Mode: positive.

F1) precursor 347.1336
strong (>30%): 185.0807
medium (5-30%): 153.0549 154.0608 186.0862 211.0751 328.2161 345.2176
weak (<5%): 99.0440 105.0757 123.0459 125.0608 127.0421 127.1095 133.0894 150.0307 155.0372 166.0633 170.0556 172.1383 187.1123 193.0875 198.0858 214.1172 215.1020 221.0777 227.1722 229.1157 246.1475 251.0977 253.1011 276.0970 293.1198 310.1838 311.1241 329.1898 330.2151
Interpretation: Assigned ions: 211.0751 C14H11O2+, 185.0807 C9H13O4+, 153.0549 C8H9O3+. Likely formula C15H22O9 ([M+H]+, ion C15H23O9+). Elutes at 2.3 min.

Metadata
Sample origin: Homo sapiens
Mass spectrometer: maXis
Preparation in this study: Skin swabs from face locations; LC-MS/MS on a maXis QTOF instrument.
Material: facial skin swab
Treatment: Colgate facial cleanser
Time: day 1, 24 hours after first use
Data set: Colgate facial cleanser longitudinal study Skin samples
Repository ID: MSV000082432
